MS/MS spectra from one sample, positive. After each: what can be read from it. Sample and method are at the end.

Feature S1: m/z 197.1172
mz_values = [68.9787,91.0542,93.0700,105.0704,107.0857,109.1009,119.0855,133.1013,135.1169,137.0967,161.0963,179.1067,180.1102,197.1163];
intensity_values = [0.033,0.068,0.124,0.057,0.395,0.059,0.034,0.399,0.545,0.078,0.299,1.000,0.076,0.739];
assignment = ["","C7H7+","C7H9+","C8H9+ loss of C3H8O3","C8H11+ loss of C3H6O3","C8H13+ loss of C3H4O3","C9H11+ loss of C2H6O3","C10H13+ loss of CH2O2 + H2O","C10H15+ loss of CH2O3","C9H13O+ loss of C2H4O2","C11H13O+ loss of 2 H2O","C11H15O2+ loss of H2O","","C11H17O3+ (precursor)"]
C11H16O3, seen as [M+H]+. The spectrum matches Loliolide, CC1(C)CC(O)CC2(C)OC(=O)C=C12 (MSI level 2). (Benzofurans). Eluted at 163 s.

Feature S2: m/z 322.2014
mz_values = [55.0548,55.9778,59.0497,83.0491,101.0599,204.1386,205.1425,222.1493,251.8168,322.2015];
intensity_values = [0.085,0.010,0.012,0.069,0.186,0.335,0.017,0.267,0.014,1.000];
assignment = ["C4H7+","","","C5H7O+","C5H9O2+","C13H18NO+","","C13H20NO2+","","C18H28NO4+ (precursor)"]
Composition C18H28NO4+; not identified further. Eluted at 167 s.

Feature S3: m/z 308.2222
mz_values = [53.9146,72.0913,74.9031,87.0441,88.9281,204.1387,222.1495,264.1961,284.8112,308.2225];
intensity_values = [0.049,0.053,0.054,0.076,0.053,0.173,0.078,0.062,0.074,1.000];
assignment = ["","","","C4H7O2+","","C13H18NO+","C13H20NO2+ loss of C5H10O","C16H26NO2+ loss of C2H4O","","C18H30NO3+ (precursor)"]
Likely formula C18H29NO3 ([M+H]+, ion C18H30NO3+). Eluted at 167 s.
Possible structures for C18H29NO3 [M+H]+ (probability): 0.13 Betaxolol, CC(C)NCC(O)COc1ccc(CCOCC2CC2)cc1; 0.87 none of these

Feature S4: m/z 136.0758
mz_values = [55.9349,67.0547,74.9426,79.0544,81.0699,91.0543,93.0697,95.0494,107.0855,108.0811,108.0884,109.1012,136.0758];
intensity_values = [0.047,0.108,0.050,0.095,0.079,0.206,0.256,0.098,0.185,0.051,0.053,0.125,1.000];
assignment = ["","C5H7+ loss of C3H3NO","","C6H7+ loss of C2H3NO","C6H9+ loss of C2HNO","C7H7+ loss of CH3NO","C7H9+ loss of HNCO","C6H7O+ loss of C2H3N","","C7H10N+ loss of CO","","","C8H10NO+ (precursor)"]
Composition C8H10NO+; not identified further. Eluted at 169 s.

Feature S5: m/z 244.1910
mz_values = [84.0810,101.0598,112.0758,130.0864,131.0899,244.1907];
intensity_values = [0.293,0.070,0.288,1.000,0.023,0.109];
assignment = ["C5H10N+","C5H9O2+","C6H10NO+","C6H12NO2+","","C13H26NO3+ (precursor)"]
Likely formula C13H25NO3 ([M+H]+, ion C13H26NO3+). Eluted at 171 s.

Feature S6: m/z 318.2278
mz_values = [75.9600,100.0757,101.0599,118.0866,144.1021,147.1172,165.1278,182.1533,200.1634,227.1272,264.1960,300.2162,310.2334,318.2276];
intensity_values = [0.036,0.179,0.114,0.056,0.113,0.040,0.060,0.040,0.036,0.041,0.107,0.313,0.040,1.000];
assignment = ["","C5H10NO+","C5H9O2+","C5H12NO2+","C7H14NO2+","C11H15+","C11H17O+","C11H20NO+","","","C16H26NO2+ loss of 3 H2O","C16H30NO4+ loss of H2O","","C16H32NO5+ (precursor)"]
Likely formula C16H31NO5 ([M+H]+, ion C16H32NO5+). Eluted at 172 s.

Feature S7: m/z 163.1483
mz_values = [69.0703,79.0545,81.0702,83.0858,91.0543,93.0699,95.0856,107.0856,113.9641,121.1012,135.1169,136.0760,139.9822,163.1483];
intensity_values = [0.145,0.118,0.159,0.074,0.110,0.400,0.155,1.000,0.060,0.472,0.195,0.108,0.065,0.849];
assignment = ["C5H9+ loss of C7H10","C6H7+ loss of C6H12","C6H9+ loss of C6H10","C6H11+ loss of C6H8","C7H7+ loss of C5H12","C7H9+ loss of C5H10","C7H11+ loss of C5H8","C8H11+ loss of C4H8","","C9H13+ loss of C3H6","C10H15+ loss of C2H4","","","C12H19+ (precursor)"]
Composition C12H19+; not identified further. Eluted at 172 s.

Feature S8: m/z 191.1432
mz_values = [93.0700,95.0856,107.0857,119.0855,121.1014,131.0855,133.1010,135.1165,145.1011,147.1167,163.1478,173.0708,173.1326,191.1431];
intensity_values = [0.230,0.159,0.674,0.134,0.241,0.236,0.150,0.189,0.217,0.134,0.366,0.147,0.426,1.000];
assignment = ["C7H9+ loss of C6H10O","C7H11+ loss of C6H8O","C8H11+ loss of C5H8O","C9H11+ loss of C4H8O","C9H13+ loss of C4H6O","C10H11+ loss of C3H8O","C10H13+ loss of C3H6O","C10H15+ loss of C3H4O","C11H13+ loss of C2H6O","C11H15+ loss of C2H4O","C12H19+ loss of CO","","C13H17+ loss of H2O","C13H19O+ (precursor)"]
Composition C13H19O+; not identified further. Eluted at 173 s.

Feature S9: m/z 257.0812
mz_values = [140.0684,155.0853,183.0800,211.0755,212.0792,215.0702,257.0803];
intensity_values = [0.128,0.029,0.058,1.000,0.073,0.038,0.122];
assignment = ["","","C13H11O+ loss of C2H2O3","C14H11O2+ loss of CH2O2","","","C15H13O4+ (precursor)"]
Likely formula C15H12O4 ([M+H]+, ion C15H13O4+). Eluted at 176 s.
Possible structures for C15H12O4 [M+H]+ (probability): 0.26 Hydrangenol, O=C1OC(c2ccc(O)cc2)Cc2cccc(O)c21; 0.09 2-dibenzo-p-dioxin-2-ylpropanoic acid, CC(C(=O)O)c1ccc2c(c1)Oc1ccccc1O2; 0.04 2-(6H-benzo[b][1,4]benzodioxepin-2-yl)acetic acid, O=C(O)Cc1ccc2c(c1)Oc1ccccc1CO2; 0.61 none of these

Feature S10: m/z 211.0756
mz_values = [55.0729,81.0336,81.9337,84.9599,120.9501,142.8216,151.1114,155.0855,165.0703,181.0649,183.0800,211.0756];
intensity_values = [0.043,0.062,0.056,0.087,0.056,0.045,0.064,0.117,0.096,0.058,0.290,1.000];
assignment = ["","C5H5O+","","","","","","C12H11+ loss of C2O2","C13H9+ loss of CH2O2","C13H9O+ loss of CH2O","C13H11O+ loss of CO","C14H11O2+ (precursor)"]
Composition C14H11O2+; not identified further. Eluted at 177 s.

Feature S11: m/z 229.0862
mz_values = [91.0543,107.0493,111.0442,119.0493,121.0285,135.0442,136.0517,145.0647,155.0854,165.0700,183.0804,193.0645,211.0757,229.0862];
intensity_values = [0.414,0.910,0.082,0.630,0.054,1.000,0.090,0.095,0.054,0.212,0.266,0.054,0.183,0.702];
assignment = ["C7H7+","C7H7O+","C6H7O2+","C8H7O+","C7H5O2+","C8H7O2+ loss of C6H6O","","C10H9O+ loss of C4H4O2","C12H11+ loss of C2H2O3","C13H9+ loss of CH2O2 + H2O","C13H11O+ loss of CH2O2","C14H9O+ loss of 2 H2O","C14H11O2+ loss of H2O","C14H13O3+ (precursor)"]
Composition C14H13O3+; not identified further. Likely class: Stilbenes. Eluted at 177 s.

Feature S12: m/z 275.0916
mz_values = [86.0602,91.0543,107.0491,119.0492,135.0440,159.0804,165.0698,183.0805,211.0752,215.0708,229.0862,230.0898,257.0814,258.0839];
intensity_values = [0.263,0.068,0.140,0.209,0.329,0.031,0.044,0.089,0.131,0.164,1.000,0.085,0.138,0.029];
assignment = ["","C7H7+","C7H7O+","C8H7O+","C8H7O2+","","C13H9+","C13H11O+ loss of C2H4O4","C14H11O2+ loss of CH2O2 + H2O","C13H11O3+ loss of C2H4O2","C14H13O3+ loss of CH2O2","","C15H13O4+ loss of H2O",""]
Likely formula C15H14O5 ([M+H]+, ion C15H15O5+). Likely class: Stilbenes. Eluted at 177 s.

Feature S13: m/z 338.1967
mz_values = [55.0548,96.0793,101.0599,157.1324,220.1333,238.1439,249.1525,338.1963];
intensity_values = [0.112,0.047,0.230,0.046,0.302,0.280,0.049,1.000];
assignment = ["C4H7+","","C5H9O2+","","C13H18NO2+","C13H20NO3+","","C18H28NO5+ (precursor)"]
Composition C18H28NO5+; not identified further. Eluted at 179 s.
Possible structures for C18H27NO5 [M+H]+ (probability): 0.11 Neosarranicine, CC=C(C)C(=O)OC1CCN2CCC(COC(=O)C(=CC)CO)C12; 0.06 3,6-tigloyloxy-7-hydroxytropane, CC=C(C)C(=O)OC1CC2C(O)C(OC(=O)C(C)=CC)C(C1)N2C; 0.83 none of these

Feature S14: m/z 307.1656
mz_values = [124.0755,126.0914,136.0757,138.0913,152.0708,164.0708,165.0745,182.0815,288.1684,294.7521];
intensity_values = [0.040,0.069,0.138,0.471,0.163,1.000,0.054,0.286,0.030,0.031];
assignment = ["C7H10NO+","C7H12NO+","C8H10NO+","C8H12NO+","C8H10NO2+","C9H10NO2+","","C9H12NO3+","",""]
Composition C16H23N2O4+; not identified further. Eluted at 179 s.

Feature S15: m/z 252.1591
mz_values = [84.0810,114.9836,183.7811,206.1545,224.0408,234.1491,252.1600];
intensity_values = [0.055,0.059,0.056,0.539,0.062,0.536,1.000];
assignment = ["C5H10N+","","","C13H20NO+ loss of CH2O2","","C14H20NO2+ loss of H2O","C14H22NO3+ (precursor)"]
Composition C14H22NO3+; not identified further. Eluted at 182 s.
Possible structures for C14H21NO3 [M+H]+ (probability): 0.09 C#CCCCNC(=O)CC1(CC(=O)O)CCCC1; 0.03 CCN1C(=O)C2C3CC4C(OC1(C(C)C)C42)C3O; 0.03 CCCCN1CCC2C=CCC(C(=O)O)C2C1=O; 0.85 none of these

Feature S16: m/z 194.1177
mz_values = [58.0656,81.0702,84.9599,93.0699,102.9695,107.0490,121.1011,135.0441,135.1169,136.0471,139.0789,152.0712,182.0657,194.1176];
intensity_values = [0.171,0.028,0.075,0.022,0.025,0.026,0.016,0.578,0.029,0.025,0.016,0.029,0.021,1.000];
assignment = ["C3H8N+","C6H9+","","","","C7H7O+ loss of C4H9NO","","C8H7O2+ loss of C3H9N","C10H15+ loss of CHNO2","","","C8H10NO2+ loss of C3H6","","C11H16NO2+ (precursor)"]
Composition C11H16NO2+; not identified further. Eluted at 185 s.
Possible structures for C11H16NO2 [M]+ (probability): 0.32 (4-carboxyphenyl)methyl-trimethylazanium, C[N+](C)(C)Cc1ccc(C(=O)O)cc1; 0.05 (3-carboxyphenyl)methyl-trimethylazanium, C[N+](C)(C)Cc1cccc(C(=O)O)c1; 0.63 none of these

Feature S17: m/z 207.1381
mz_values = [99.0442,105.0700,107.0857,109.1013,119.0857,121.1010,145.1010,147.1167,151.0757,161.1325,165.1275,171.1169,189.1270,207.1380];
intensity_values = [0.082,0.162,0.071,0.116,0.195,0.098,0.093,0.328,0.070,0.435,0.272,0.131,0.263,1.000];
assignment = ["C5H7O2+","C8H9+","C8H11+","C8H13+ loss of C5H6O2","C9H11+ loss of C4H8O2","C9H13+ loss of C4H6O2","C11H13+ loss of C2H6O2","C11H15+ loss of C2H4O2","C9H11O2+ loss of C4H8","C12H17+ loss of CH2O2","C11H17O+ loss of C2H2O","C13H15+ loss of 2 H2O","C13H17O+ loss of H2O","C13H19O2+ (precursor)"]
Composition C13H19O2+; not identified further. Eluted at 185 s.

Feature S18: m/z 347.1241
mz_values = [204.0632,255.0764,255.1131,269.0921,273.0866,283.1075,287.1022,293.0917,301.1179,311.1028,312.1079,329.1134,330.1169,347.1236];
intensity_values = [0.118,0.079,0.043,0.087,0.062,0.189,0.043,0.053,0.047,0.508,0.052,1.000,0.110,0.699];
assignment = ["","C14H11N2O3+ loss of C3H8O3","C15H15N2O2+ loss of C2H4O4","C15H13N2O3+ loss of C2H6O3","C14H13N2O4+ loss of C3H6O2","C16H15N2O3+ loss of CH2O2 + H2O","C15H15N2O4+ loss of C2H4O2","C17H13N2O3+ loss of 3 H2O","C16H17N2O4+ loss of CH2O2","C17H15N2O4+ loss of 2 H2O","","C17H17N2O5+ loss of H2O","","C17H19N2O6+ (precursor)"]
Likely formula C17H18N2O6 ([M+H]+, ion C17H19N2O6+). Eluted at 186 s.
Possible structures for C17H18N2O6 [M+H]+ (probability): 0.21 O=Cc1cc(CCC(=O)O)c(Cc2[nH]c(C=O)cc2CCC(=O)O)[nH]1; 0.79 none of these

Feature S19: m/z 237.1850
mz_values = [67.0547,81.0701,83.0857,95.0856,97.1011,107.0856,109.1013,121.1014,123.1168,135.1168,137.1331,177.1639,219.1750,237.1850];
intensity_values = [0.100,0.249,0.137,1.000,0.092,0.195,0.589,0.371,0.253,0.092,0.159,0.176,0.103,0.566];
assignment = ["C5H7+","C6H9+","C6H11+","C7H11+","C7H13+","C8H11+","C8H13+","C9H13+","C9H15+","C10H15+","C10H17+","C13H21+ loss of C2H4O2","C15H23O+ loss of H2O","C15H25O2+ (precursor)"]
Likely formula C15H24O2 ([M+H]+, ion C15H25O2+). Eluted at 187 s.

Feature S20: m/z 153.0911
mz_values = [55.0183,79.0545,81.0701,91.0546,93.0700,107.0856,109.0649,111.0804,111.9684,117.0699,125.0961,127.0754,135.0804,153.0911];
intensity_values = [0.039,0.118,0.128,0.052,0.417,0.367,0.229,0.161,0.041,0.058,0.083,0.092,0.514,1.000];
assignment = ["C3H3O+ loss of C6H10O","C6H7+ loss of C3H6O2","C6H9+ loss of C3H4O2","C7H7+ loss of C2H6O2","C7H9+ loss of C2H4O2","C8H11+ loss of CH2O2","C7H9O+ loss of C2H4O","C7H11O+ loss of C2H2O","","C9H9+ loss of 2 H2O","C8H13O+ loss of CO","C7H11O2+ loss of C2H2","C9H11O+ loss of H2O","C9H13O2+ (precursor)"]
Composition C9H13O2+; not identified further. Eluted at 188 s.

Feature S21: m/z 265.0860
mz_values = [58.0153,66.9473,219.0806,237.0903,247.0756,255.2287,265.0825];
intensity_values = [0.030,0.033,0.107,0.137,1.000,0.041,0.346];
assignment = ["","","C16H11O+ loss of CH2O2","C16H13O2+ loss of CO","C17H11O2+ loss of H2O","",""]
Likely formula C17H12O3 ([M+H]+, ion C17H13O3+). Eluted at 190 s.

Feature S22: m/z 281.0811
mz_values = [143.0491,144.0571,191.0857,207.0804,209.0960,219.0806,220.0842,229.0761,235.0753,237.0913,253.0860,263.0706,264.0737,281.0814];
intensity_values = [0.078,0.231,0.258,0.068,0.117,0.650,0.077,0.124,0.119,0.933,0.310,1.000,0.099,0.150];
assignment = ["C10H7O+","C10H8O+•","C15H11+ loss of C2H2O4","C15H11O+ loss of C2H2O3","C15H13O+ loss of C2O3","C16H11O+ loss of CH2O3","","","C16H11O2+ loss of CH2O2","C16H13O2+ loss of CO2","C16H13O3+ loss of CO","C17H11O3+ loss of H2O","","C17H13O4+ (precursor)"]
Composition C17H13O4+; not identified further. Likely class: Naphthalenes. Eluted at 191 s.

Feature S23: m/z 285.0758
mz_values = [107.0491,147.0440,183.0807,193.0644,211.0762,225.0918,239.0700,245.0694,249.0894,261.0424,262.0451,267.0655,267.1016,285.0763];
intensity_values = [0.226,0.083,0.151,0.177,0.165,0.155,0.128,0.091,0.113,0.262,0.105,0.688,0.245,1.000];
assignment = ["C7H7O+","C9H7O2+","C13H11O+","C14H9O+ loss of C2H4O4","C14H11O2+ loss of C2H2O3","","C15H11O3+ loss of CH2O2","","","","","C16H11O4+ loss of H2O","","C16H13O5+ (precursor)"]
Composition C16H13O5+; not identified further. Eluted at 191 s.
Possible structures for C16H12O5 [M+H]+ (probability): 0.15 brazilein, O=C1C=C2CC3(O)COc4cc(O)ccc4C3=C2C=C1O; 0.85 none of these

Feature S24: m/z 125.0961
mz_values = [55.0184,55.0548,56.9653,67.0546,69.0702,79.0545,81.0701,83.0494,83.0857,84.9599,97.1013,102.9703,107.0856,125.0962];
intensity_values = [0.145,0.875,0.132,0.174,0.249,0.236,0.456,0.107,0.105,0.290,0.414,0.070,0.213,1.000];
assignment = ["C3H3O+ loss of C5H10","C4H7+ loss of C4H6O","","C5H7+ loss of C3H6O","C5H9+ loss of C3H4O","C6H7+ loss of C2H6O","C6H9+ loss of C2H4O","C5H7O+ loss of C3H6","C6H11+ loss of C2H2O","","C7H13+ loss of CO","","C8H11+ loss of H2O","C8H13O+ (precursor)"]
Composition C8H13O+; not identified further. Eluted at 192 s.

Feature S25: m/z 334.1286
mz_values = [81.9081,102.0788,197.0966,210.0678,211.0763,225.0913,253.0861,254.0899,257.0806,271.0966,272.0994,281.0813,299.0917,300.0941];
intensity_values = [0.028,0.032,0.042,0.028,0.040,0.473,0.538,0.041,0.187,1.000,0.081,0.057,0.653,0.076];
assignment = ["","","C14H13O+","","","C15H13O2+","C16H13O3+ loss of CH7NO3","","C15H13O4+ loss of C2H7NO2","C16H15O4+ loss of CH5NO2","","C17H13O4+ loss of 2 H2O + NH3","C17H15O5+ loss of H2O + NH3",""]
Composition C17H20NO6+; not identified further. Eluted at 192 s.

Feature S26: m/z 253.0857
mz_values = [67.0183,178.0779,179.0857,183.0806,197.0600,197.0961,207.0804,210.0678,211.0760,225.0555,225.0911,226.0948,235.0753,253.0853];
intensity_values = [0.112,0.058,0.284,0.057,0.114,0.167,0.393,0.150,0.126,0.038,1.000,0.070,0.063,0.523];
assignment = ["C4H3O+","","C14H11+ loss of C2H2O3","C13H11O+ loss of C3H2O2","C13H9O2+ loss of C3H4O","C14H13O+ loss of C2O2","C15H11O+ loss of CH2O2","C14H10O2+•","C14H11O2+ loss of C2H2O","","C15H13O2+ loss of CO","","C16H11O2+ loss of H2O","C16H13O3+ (precursor)"]
Composition C16H13O3+; not identified further. Eluted at 192 s.

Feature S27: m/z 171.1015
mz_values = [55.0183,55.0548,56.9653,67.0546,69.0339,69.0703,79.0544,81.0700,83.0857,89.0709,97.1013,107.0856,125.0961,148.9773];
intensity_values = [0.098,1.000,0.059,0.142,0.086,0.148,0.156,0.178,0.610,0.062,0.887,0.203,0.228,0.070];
assignment = ["C3H3O+","C4H7+","","C5H7+","C4H5O+","C5H9+","C6H7+ loss of C3H8O3","C6H9+ loss of C3H6O3","C6H11+ loss of C3H4O3","","C7H13+ loss of C2H2O3","C8H11+ loss of CH2O2 + H2O","C8H13O+ loss of CH2O2",""]
Composition C9H15O3+; not identified further. Likely class: Lactones. Eluted at 192 s.

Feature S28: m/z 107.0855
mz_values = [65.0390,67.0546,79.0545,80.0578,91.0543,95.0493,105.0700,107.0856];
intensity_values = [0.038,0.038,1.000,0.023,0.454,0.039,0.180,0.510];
assignment = ["","","C6H7+ loss of C2H4","","C7H7+ loss of CH4","","","C8H11+ (precursor)"]
Composition C8H11+; not identified further. Eluted at 193 s.

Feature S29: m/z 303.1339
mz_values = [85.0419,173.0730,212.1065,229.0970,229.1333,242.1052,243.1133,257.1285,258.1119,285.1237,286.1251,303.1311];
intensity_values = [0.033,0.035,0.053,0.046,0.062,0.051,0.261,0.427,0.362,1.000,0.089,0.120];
assignment = ["","","C14H14NO+ loss of C2H5NO3","C13H13N2O2+ loss of C3H6O2","C14H17N2O+ loss of C2H2O3","","C14H15N2O2+ loss of C2H4O2","C15H17N2O2+ loss of CH2O2","C15H16NO3+ loss of CH3NO","C16H17N2O3+ loss of H2O","","C16H19N2O4+ (precursor)"]
Likely formula C16H18N2O4 ([M+H]+, ion C16H19N2O4+). Eluted at 193 s.
Possible structures for C16H18N2O4 [M+H]+ (probability): 0.38 C=CC1=C(C)C(=CC2=C(C)C(CCC(=O)O)C(=O)N2)NC1=O; 0.35 C=CC1=C(C)C(=O)NC1=CC1=C(C)C(CCC(=O)O)C(=O)N1; 0.27 none of these

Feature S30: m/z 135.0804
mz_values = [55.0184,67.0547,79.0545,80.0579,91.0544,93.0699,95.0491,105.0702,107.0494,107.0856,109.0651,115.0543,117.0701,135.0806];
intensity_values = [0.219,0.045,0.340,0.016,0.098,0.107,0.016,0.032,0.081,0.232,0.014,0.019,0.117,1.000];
assignment = ["C3H3O+ loss of C6H8","C5H7+ loss of C4H4O","C6H7+ loss of C3H4O","","C7H7+ loss of C2H4O","C7H9+ loss of C2H2O","C6H7O+ loss of C3H4","C8H9+ loss of CH2O","C7H7O+ loss of C2H4","C8H11+ loss of CO","C7H9O+ loss of C2H2","","C9H9+ loss of H2O","C9H11O+ (precursor)"]
Composition C9H11O+; not identified further. Eluted at 193 s.

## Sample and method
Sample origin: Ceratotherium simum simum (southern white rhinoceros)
Instrument: Q Exactive
Material: feces
Setting: zoo
Latitude and longitude as deposited: 32.88 N, 117.23 W
Health: healthy
Method: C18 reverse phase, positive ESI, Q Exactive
Sex: female
Extract: methanol-water (1:1)
Project: SD Zoo - Rhino fecal samples 2019
Repository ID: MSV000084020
